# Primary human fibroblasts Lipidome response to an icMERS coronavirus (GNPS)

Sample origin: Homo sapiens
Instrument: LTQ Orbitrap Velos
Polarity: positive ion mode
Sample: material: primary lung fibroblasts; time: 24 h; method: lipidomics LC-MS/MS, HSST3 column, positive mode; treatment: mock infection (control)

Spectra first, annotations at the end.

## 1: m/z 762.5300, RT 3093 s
tall [over 50%] | 184.073
medium [15 to 50%] | 577.518 [C37H69O4+]
short [up to 15%] | 185.077 / 186.077 / 621.484
## 2: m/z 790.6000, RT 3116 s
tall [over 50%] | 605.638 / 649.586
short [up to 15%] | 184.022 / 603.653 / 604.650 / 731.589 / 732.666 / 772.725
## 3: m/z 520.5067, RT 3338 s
tall [over 50%] | 264.268 [C18H34N+]
medium [15 to 50%] | 282.279 [C18H36NO+]
short [up to 15%] | 252.268 [C17H34N+] / 256.263
## 4: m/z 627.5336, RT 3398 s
tall [over 50%] | 95.086 [C7H11+] / 341.304 [C21H41O3+]
medium [15 to 50%] | 91.054 [C7H7+] / 93.070 [C7H9+] / 97.101 [C7H13+] / 105.070 [C8H9+] / 109.101 [C8H13+] / 119.085 [C9H11+] / 121.101 [C9H13+] / 123.117 [C9H15+] / 133.101 [C10H13+] / 203.179 [C15H23+] / 627.533 [precursor]
short [up to 15%] | 107.085 [C8H11+] / 111.117 [C8H15+] / 117.070 [C9H9+] / 131.085 [C10H11+] / 135.117 [C10H15+] / 147.117 [C11H15+] / 171.116 [C13H15+] / 267.268 [C18H35O+] / 395.315 [C24H43O4+]
## 5: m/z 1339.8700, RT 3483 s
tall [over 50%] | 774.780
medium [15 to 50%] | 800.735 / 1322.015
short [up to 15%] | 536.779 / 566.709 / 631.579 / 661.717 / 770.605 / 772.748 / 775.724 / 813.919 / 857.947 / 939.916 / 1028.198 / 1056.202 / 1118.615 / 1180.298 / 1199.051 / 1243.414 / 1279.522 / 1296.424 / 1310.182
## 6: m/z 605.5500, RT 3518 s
tall [over 50%] | 95.086 [C7H11+] / 109.101 [C8H13+] / 605.549 [precursor]
medium [15 to 50%] | 97.101 [C7H13+] / 111.117 [C8H15+] / 121.101 [C9H13+] / 123.117 [C9H15+] / 135.117 [C10H15+] / 265.252 [C18H33O+]
short [up to 15%] | 93.070 [C7H9+] / 107.085 [C8H11+] / 111.080 / 125.132 [C9H17+] / 137.132 [C10H17+] / 149.132 [C11H17+] / 151.148 [C11H19+] / 153.127 [C10H17O+] / 163.148 [C12H19+] / 165.164 [C12H21+] / 247.242 [C18H31+] / 249.257 [C18H33+] / 267.268 [C18H35O+]
## 7: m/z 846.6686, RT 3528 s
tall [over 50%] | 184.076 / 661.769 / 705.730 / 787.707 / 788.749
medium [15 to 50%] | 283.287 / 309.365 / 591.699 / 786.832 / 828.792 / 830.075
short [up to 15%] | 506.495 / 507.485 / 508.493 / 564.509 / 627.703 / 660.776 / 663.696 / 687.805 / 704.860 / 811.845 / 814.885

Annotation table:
1 (762.5300): Lipid: PS 34:1 (C40H76NO10P, [M+H]+).
2 (790.6000): Unknown.
3 (520.5067): Fragments are those of a ceramide. Mass fits Cer 18:1;O2/16:0, C34H67NO3, as [M+H-H2O]+.
4 (627.5336): C41H71O4+; most likely C41H72O5 as [M+H-H2O]+. No structure assigned. Likely class: Glycerolipids.
5 (1339.8700): No annotation.
6 (605.5500): C39H73O4+; most likely C39H74O5 as [M+H-H2O]+. No structure assigned. Likely class: Glycerolipids.
7 (846.6686): No annotation.
